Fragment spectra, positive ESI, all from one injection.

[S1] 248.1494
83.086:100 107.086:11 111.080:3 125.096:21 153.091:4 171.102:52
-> Ion C11H22NO5+, likely [M+NH4]+ of C11H18O5; structure open. Confidence 0.91. RT 4.9 min.
Peak formulas, by exact mass: 171.102: C9H15O3+; 153.091: C9H13O2+; 125.096: C8H13O+; 107.086: C8H11+; 83.086: C6H11+

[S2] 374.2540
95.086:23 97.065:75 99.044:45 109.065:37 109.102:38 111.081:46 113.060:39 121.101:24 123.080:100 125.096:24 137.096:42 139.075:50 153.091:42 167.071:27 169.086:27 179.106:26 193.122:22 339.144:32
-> Composition C19H36NO6+; not identified further. Confidence 0.98. RT 4.9 min.
Peak formulas, by exact mass: 193.122: C12H17O2+; 179.106: C11H15O2+; 169.086: C9H13O3+; 167.071: C9H11O3+; 153.091: C9H13O2+; 139.075: C8H11O2+; 125.096: C8H13O+; 113.060: C6H9O2+; 111.081: C7H11O+; 109.102: C8H13+; 109.065: C7H9O+; 99.044: C5H7O2+; 97.065: C6H9O+; 95.086: C7H11+

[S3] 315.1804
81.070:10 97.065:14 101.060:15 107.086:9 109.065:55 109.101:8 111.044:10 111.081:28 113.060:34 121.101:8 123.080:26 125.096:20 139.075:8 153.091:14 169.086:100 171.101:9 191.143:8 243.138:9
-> Composition C16H27O6+; not identified further. Confidence 0.91. RT 4.9 min.
Peak formulas, by exact mass: 243.138: C16H19O2+; 191.143: C13H19O+; 171.101: C9H15O3+; 169.086: C9H13O3+; 153.091: C9H13O2+; 139.075: C8H11O2+; 125.096: C8H13O+; 113.060: C6H9O2+; 111.081: C7H11O+; 111.044: C6H7O2+; 109.101: C8H13+; 109.065: C7H9O+; 107.086: C8H11+; 101.060: C5H9O2+; 97.065: C6H9O+; 81.070: C6H9+

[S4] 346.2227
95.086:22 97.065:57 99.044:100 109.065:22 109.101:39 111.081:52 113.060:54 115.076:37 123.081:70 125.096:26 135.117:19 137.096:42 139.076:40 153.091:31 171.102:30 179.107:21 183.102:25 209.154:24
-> Composition C17H32NO6+; not identified further. Confidence 0.96. RT 5.0 min.
Peak formulas, by exact mass: 209.154: C13H21O2+; 183.102: C10H15O3+; 179.107: C11H15O2+; 171.102: C9H15O3+; 153.091: C9H13O2+; 139.076: C8H11O2+; 135.117: C10H15+; 125.096: C8H13O+; 115.076: C6H11O2+; 113.060: C6H9O2+; 111.081: C7H11O+; 109.101: C8H13+; 109.065: C7H9O+; 99.044: C5H7O2+; 97.065: C6H9O+; 95.086: C7H11+

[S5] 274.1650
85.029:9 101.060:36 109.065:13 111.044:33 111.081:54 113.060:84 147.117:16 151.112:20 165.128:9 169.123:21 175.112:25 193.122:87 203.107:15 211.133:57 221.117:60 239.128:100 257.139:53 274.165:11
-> Composition C13H24NO5+; not identified further. Confidence 1.00. RT 5.0 min.
Peak formulas, by exact mass: 274.165: precursor; 257.139: C13H21O5+; 239.128: C13H19O4+; 221.117: C13H17O3+; 211.133: C12H19O3+; 203.107: C13H15O2+; 193.122: C12H17O2+; 175.112: C12H15O+; 169.123: C10H17O2+; 165.128: C11H17O+; 151.112: C10H15O+; 147.117: C11H15+; 113.060: C6H9O2+; 111.081: C7H11O+; 111.044: C6H7O2+; 109.065: C7H9O+; 101.060: C5H9O2+; 85.029: C4H5O2+

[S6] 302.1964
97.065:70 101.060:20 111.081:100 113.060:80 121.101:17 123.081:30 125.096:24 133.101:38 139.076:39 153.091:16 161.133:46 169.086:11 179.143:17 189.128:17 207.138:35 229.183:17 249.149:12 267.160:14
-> Ion C15H28NO5+, likely [M+NH4]+ of C15H24O5; structure open. Confidence 0.95. RT 5.0 min.
Peak formulas, by exact mass: 267.160: C15H23O4+; 249.149: C15H21O3+; 207.138: C13H19O2+; 189.128: C13H17O+; 179.143: C12H19O+; 169.086: C9H13O3+; 161.133: C12H17+; 153.091: C9H13O2+; 139.076: C8H11O2+; 125.096: C8H13O+; 113.060: C6H9O2+; 111.081: C7H11O+; 101.060: C5H9O2+; 97.065: C6H9O+

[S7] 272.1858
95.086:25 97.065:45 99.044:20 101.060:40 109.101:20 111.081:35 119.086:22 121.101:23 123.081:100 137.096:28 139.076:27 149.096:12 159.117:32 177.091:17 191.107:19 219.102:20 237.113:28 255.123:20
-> Ion C14H26NO4+, likely [M+NH4]+ of C14H22O4; structure open. Confidence 0.98. RT 5.0 min.
Peak formulas, by exact mass: 191.107: C12H15O2+; 177.091: C11H13O2+; 149.096: C10H13O+; 139.076: C8H11O2+; 119.086: C9H11+; 111.081: C7H11O+; 109.101: C8H13+; 101.060: C5H9O2+; 99.044: C5H7O2+; 97.065: C6H9O+; 95.086: C7H11+

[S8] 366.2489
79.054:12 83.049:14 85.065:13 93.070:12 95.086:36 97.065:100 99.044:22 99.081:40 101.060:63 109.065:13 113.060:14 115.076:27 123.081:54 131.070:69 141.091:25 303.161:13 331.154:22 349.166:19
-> Ion C17H36NO7+, likely [M+NH4]+ of C17H32O7; structure open. Confidence 0.93. RT 5.0 min.
Peak formulas, by exact mass: 141.091: C8H13O2+; 131.070: C6H11O3+; 115.076: C6H11O2+; 113.060: C6H9O2+; 109.065: C7H9O+; 101.060: C5H9O2+; 99.081: C6H11O+; 99.044: C5H7O2+; 97.065: C6H9O+; 95.086: C7H11+; 93.070: C7H9+; 85.065: C5H9O+; 83.049: C5H7O+; 79.054: C6H7+

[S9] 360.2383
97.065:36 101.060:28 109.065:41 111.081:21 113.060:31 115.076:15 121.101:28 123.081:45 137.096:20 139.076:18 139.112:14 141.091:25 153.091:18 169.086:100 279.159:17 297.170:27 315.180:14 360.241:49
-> Composition C18H34NO6+; not identified further. Confidence 0.95. RT 5.0 min.
Peak formulas, by exact mass: 360.241: precursor; 315.180: C16H27O6+; 297.170: C16H25O5+; 279.159: C16H23O4+; 169.086: C9H13O3+; 153.091: C9H13O2+; 141.091: C8H13O2+; 139.112: C9H15O+; 139.076: C8H11O2+; 115.076: C6H11O2+; 113.060: C6H9O2+; 111.081: C7H11O+; 109.065: C7H9O+; 101.060: C5H9O2+; 97.065: C6H9O+

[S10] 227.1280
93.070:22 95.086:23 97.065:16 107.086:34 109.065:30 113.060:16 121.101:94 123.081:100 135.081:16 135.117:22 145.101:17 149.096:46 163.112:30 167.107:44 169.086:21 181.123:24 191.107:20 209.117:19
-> Ion C12H19O4+, likely [M+H]+ of C12H18O4; structure open. Confidence 0.83. RT 5.0 min.
Peak formulas, by exact mass: 209.117: C12H17O3+; 191.107: C12H15O2+; 181.123: C11H17O2+; 169.086: C9H13O3+; 167.107: C10H15O2+; 163.112: C11H15O+; 149.096: C10H13O+; 145.101: C11H13+; 135.117: C10H15+; 135.081: C9H11O+; 113.060: C6H9O2+; 109.065: C7H9O+; 107.086: C8H11+; 97.065: C6H9O+; 95.086: C7H11+; 93.070: C7H9+

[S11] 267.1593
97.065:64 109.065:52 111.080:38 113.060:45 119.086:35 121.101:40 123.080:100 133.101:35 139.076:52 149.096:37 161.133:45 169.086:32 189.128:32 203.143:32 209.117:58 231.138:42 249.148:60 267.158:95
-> Composition C15H23O4+; not identified further. Confidence 1.00. RT 5.0 min.
Peak formulas, by exact mass: 267.158: precursor; 249.148: C15H21O3+; 231.138: C15H19O2+; 209.117: C12H17O3+; 203.143: C14H19O+; 189.128: C13H17O+; 169.086: C9H13O3+; 161.133: C12H17+; 149.096: C10H13O+; 139.076: C8H11O2+; 119.086: C9H11+; 113.060: C6H9O2+; 111.080: C7H11O+; 109.065: C7H9O+; 97.065: C6H9O+

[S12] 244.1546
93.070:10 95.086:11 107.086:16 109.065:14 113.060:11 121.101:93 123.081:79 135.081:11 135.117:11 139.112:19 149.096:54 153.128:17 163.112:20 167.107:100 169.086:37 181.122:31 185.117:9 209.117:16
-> Composition C12H22NO4+; not identified further. Confidence 1.00. RT 5.0 min.
Peak formulas, by exact mass: 209.117: C12H17O3+; 185.117: C10H17O3+; 181.122: C11H17O2+; 169.086: C9H13O3+; 167.107: C10H15O2+; 163.112: C11H15O+; 153.128: C10H17O+; 149.096: C10H13O+; 139.112: C9H15O+; 135.117: C10H15+; 135.081: C9H11O+; 113.060: C6H9O2+; 109.065: C7H9O+; 107.086: C8H11+; 95.086: C7H11+; 93.070: C7H9+

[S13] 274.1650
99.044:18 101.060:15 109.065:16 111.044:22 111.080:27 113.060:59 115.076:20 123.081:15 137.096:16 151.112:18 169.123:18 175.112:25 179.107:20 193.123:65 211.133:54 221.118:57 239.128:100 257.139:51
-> Composition C13H24NO5+; not identified further. Confidence 1.00. RT 5.1 min.
Peak formulas, by exact mass: 257.139: C13H21O5+; 239.128: C13H19O4+; 221.118: C13H17O3+; 211.133: C12H19O3+; 193.123: C12H17O2+; 179.107: C11H15O2+; 175.112: C12H15O+; 169.123: C10H17O2+; 151.112: C10H15O+; 115.076: C6H11O2+; 113.060: C6H9O2+; 111.080: C7H11O+; 111.044: C6H7O2+; 109.065: C7H9O+; 101.060: C5H9O2+; 99.044: C5H7O2+

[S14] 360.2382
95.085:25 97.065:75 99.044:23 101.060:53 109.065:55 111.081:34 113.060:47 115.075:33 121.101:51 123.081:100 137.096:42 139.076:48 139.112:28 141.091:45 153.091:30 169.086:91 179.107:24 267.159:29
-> Ion C18H34NO6+, likely [M+NH4]+ of C18H30O6; structure open. Confidence 0.94. RT 5.1 min.
Peak formulas, by exact mass: 267.159: C15H23O4+; 179.107: C11H15O2+; 169.086: C9H13O3+; 153.091: C9H13O2+; 141.091: C8H13O2+; 139.112: C9H15O+; 139.076: C8H11O2+; 115.075: C6H11O2+; 113.060: C6H9O2+; 111.081: C7H11O+; 109.065: C7H9O+; 101.060: C5H9O2+; 99.044: C5H7O2+; 97.065: C6H9O+; 95.085: C7H11+

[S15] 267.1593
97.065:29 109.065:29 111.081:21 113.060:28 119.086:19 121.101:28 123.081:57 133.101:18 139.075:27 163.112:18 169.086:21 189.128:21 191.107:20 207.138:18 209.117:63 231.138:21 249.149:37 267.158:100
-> Composition C15H23O4+; not identified further. Confidence 1.00. RT 5.1 min.
Peak formulas, by exact mass: 267.158: precursor; 249.149: C15H21O3+; 231.138: C15H19O2+; 209.117: C12H17O3+; 207.138: C13H19O2+; 191.107: C12H15O2+; 189.128: C13H17O+; 169.086: C9H13O3+; 163.112: C11H15O+; 139.075: C8H11O2+; 119.086: C9H11+; 113.060: C6H9O2+; 111.081: C7H11O+; 109.065: C7H9O+; 97.065: C6H9O+

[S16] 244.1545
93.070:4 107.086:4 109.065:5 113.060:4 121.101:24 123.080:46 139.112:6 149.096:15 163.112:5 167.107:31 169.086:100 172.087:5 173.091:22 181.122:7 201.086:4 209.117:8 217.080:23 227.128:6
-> Ion C12H22NO4+, likely [M+NH4]+ of C12H18O4; structure open. Confidence 0.94. RT 5.1 min.
Peak formulas, by exact mass: 227.128: C12H19O4+; 209.117: C12H17O3+; 181.122: C11H17O2+; 169.086: C9H13O3+; 167.107: C10H15O2+; 163.112: C11H15O+; 149.096: C10H13O+; 139.112: C9H15O+; 113.060: C6H9O2+; 109.065: C7H9O+; 107.086: C8H11+

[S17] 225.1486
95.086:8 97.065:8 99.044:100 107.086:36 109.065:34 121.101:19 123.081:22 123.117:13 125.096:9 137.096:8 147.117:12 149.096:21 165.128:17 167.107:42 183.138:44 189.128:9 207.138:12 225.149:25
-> Composition C13H21O3+; not identified further. Confidence 1.00. RT 5.2 min.
Peak formulas, by exact mass: 225.149: precursor; 207.138: C13H19O2+; 189.128: C13H17O+; 183.138: C11H19O2+; 167.107: C10H15O2+; 165.128: C11H17O+; 149.096: C10H13O+; 147.117: C11H15+; 125.096: C8H13O+; 123.117: C9H15+; 109.065: C7H9O+; 107.086: C8H11+; 99.044: C5H7O2+; 97.065: C6H9O+; 95.086: C7H11+

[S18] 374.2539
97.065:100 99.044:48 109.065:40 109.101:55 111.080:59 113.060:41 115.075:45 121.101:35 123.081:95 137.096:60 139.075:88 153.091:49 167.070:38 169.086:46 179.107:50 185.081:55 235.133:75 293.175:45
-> Composition C19H36NO6+; not identified further. Confidence 0.98. RT 5.2 min.
Peak formulas, by exact mass: 293.175: C17H25O4+; 185.081: C9H13O4+; 179.107: C11H15O2+; 169.086: C9H13O3+; 167.070: C9H11O3+; 153.091: C9H13O2+; 139.075: C8H11O2+; 115.075: C6H11O2+; 113.060: C6H9O2+; 111.080: C7H11O+; 109.101: C8H13+; 109.065: C7H9O+; 99.044: C5H7O2+; 97.065: C6H9O+

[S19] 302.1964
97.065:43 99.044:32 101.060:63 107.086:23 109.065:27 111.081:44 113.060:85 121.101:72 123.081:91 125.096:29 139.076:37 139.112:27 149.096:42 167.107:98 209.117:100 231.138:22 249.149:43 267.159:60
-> Composition C15H28NO5+; not identified further. Confidence 1.00. RT 5.2 min.
Peak formulas, by exact mass: 267.159: C15H23O4+; 249.149: C15H21O3+; 231.138: C15H19O2+; 209.117: C12H17O3+; 167.107: C10H15O2+; 149.096: C10H13O+; 139.112: C9H15O+; 139.076: C8H11O2+; 125.096: C8H13O+; 113.060: C6H9O2+; 111.081: C7H11O+; 109.065: C7H9O+; 107.086: C8H11+; 101.060: C5H9O2+; 99.044: C5H7O2+; 97.065: C6H9O+

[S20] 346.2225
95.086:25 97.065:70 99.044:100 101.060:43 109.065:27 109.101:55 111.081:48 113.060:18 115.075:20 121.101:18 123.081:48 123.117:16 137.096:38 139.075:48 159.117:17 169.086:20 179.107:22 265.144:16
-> Composition C17H32NO6+; not identified further. Confidence 0.96. RT 5.2 min.
Peak formulas, by exact mass: 265.144: C15H21O4+; 179.107: C11H15O2+; 169.086: C9H13O3+; 139.075: C8H11O2+; 123.117: C9H15+; 115.075: C6H11O2+; 113.060: C6H9O2+; 111.081: C7H11O+; 109.101: C8H13+; 109.065: C7H9O+; 101.060: C5H9O2+; 99.044: C5H7O2+; 97.065: C6H9O+; 95.086: C7H11+

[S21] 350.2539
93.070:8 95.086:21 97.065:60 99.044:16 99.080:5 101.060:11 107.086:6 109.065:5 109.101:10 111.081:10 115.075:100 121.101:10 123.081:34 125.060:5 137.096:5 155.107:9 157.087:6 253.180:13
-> Ion C17H36NO6+, likely [M+NH4]+ of C17H32O6; structure open. Confidence 0.95. RT 5.3 min.
Peak formulas, by exact mass: 253.180: C15H25O3+; 157.087: C8H13O3+; 155.107: C9H15O2+; 125.060: C7H9O2+; 115.075: C6H11O2+; 111.081: C7H11O+; 109.101: C8H13+; 109.065: C7H9O+; 107.086: C8H11+; 101.060: C5H9O2+; 99.080: C6H11O+; 99.044: C5H7O2+; 97.065: C6H9O+; 95.086: C7H11+; 93.070: C7H9+

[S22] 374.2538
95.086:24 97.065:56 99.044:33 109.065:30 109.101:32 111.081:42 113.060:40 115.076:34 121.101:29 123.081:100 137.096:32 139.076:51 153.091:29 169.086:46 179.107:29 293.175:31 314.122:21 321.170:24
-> Ion C19H36NO6+, likely [M+NH4]+ of C19H32O6; structure open. Confidence 0.92. RT 5.3 min.
Peak formulas, by exact mass: 293.175: C17H25O4+; 179.107: C11H15O2+; 169.086: C9H13O3+; 153.091: C9H13O2+; 139.076: C8H11O2+; 115.076: C6H11O2+; 113.060: C6H9O2+; 111.081: C7H11O+; 109.101: C8H13+; 109.065: C7H9O+; 99.044: C5H7O2+; 97.065: C6H9O+; 95.086: C7H11+

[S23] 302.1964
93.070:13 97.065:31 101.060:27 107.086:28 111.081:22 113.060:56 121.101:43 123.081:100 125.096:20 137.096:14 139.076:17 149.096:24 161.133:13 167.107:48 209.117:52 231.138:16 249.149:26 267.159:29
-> Composition C15H28NO5+; not identified further. Confidence 1.00. RT 5.3 min.
Peak formulas, by exact mass: 267.159: C15H23O4+; 249.149: C15H21O3+; 231.138: C15H19O2+; 209.117: C12H17O3+; 167.107: C10H15O2+; 161.133: C12H17+; 149.096: C10H13O+; 139.076: C8H11O2+; 125.096: C8H13O+; 113.060: C6H9O2+; 111.081: C7H11O+; 107.086: C8H11+; 101.060: C5H9O2+; 97.065: C6H9O+; 93.070: C7H9+

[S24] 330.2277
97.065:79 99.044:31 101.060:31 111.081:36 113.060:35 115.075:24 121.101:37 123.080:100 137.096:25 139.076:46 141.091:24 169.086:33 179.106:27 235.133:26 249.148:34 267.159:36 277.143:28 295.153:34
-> Ion C17H32NO5+, likely [M+NH4]+ of C17H28O5; structure open. Confidence 0.82. RT 5.3 min.
Peak formulas, by exact mass: 267.159: C15H23O4+; 249.148: C15H21O3+; 235.133: C14H19O3+; 179.106: C11H15O2+; 169.086: C9H13O3+; 141.091: C8H13O2+; 139.076: C8H11O2+; 115.075: C6H11O2+; 113.060: C6H9O2+; 111.081: C7H11O+; 101.060: C5H9O2+; 99.044: C5H7O2+; 97.065: C6H9O+

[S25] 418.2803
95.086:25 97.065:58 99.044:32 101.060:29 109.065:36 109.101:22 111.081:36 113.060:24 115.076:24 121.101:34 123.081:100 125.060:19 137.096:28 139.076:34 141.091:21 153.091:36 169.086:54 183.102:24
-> Ion C21H40NO7+, likely [M+NH4]+ of C21H36O7; structure open. Confidence 0.91. RT 5.3 min.
Peak formulas, by exact mass: 183.102: C10H15O3+; 169.086: C9H13O3+; 153.091: C9H13O2+; 141.091: C8H13O2+; 139.076: C8H11O2+; 125.060: C7H9O2+; 115.076: C6H11O2+; 113.060: C6H9O2+; 111.081: C7H11O+; 109.101: C8H13+; 109.065: C7H9O+; 101.060: C5H9O2+; 99.044: C5H7O2+; 97.065: C6H9O+; 95.086: C7H11+

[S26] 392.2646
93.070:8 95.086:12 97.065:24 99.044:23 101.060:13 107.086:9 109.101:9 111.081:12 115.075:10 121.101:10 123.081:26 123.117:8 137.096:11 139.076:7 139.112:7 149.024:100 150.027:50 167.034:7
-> Ion C19H38NO7+, likely [M+NH4]+ of C19H34O7; structure open. Confidence 0.94. RT 5.3 min.
Peak formulas, by exact mass: 167.034: C8H7O4+; 149.024: C8H5O3+; 139.112: C9H15O+; 139.076: C8H11O2+; 123.117: C9H15+; 115.075: C6H11O2+; 111.081: C7H11O+; 109.101: C8H13+; 107.086: C8H11+; 101.060: C5H9O2+; 99.044: C5H7O2+; 97.065: C6H9O+; 95.086: C7H11+; 93.070: C7H9+

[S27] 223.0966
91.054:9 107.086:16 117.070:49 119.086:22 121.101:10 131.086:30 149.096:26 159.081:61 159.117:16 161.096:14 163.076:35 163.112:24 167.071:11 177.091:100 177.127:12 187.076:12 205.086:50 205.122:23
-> Composition C12H15O4+; not identified further. Confidence 1.00. RT 5.3 min.
Peak formulas, by exact mass: 205.086: C12H13O3+; 187.076: C12H11O2+; 177.091: C11H13O2+; 167.071: C9H11O3+; 163.076: C10H11O2+; 161.096: C11H13O+; 159.081: C11H11O+; 149.096: C10H13O+; 131.086: C10H11+; 119.086: C9H11+; 117.070: C9H9+; 107.086: C8H11+; 91.054: C7H7+

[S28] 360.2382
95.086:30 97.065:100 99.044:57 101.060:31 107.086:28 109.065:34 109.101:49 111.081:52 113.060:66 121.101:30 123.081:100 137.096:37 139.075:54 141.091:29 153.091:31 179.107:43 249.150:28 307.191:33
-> Ion C18H34NO6+, likely [M+NH4]+ of C18H30O6; structure open. Confidence 0.97. RT 5.4 min.
Peak formulas, by exact mass: 307.191: C18H27O4+; 249.150: C15H21O3+; 179.107: C11H15O2+; 153.091: C9H13O2+; 141.091: C8H13O2+; 139.075: C8H11O2+; 113.060: C6H9O2+; 111.081: C7H11O+; 109.101: C8H13+; 109.065: C7H9O+; 107.086: C8H11+; 101.060: C5H9O2+; 99.044: C5H7O2+; 97.065: C6H9O+; 95.086: C7H11+

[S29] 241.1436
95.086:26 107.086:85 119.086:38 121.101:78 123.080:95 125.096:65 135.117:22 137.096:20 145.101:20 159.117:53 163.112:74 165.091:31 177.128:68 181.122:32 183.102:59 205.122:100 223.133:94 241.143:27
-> Composition C13H21O4+; not identified further. Confidence 1.00. RT 5.4 min.
Peak formulas, by exact mass: 241.143: precursor; 223.133: C13H19O3+; 205.122: C13H17O2+; 183.102: C10H15O3+; 181.122: C11H17O2+; 177.128: C12H17O+; 165.091: C10H13O2+; 163.112: C11H15O+; 145.101: C11H13+; 135.117: C10H15+; 125.096: C8H13O+; 119.086: C9H11+; 107.086: C8H11+; 95.086: C7H11+

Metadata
Organism or sample type: Pseudo-nitzschia cuspidata
Instrument: Q Exactive
Study design: Cultures of the diatom Pseudo-nitzschia cuspidata treated with jasmonic acid were analysed by LC-MS on a Q Exactive, alongside domoic acid and related standards, blanks and QC runs.
Method: Q Exactive
Treatment: jasmonic acid
Study: 220420 PcuspJA EnvMetabOrbi
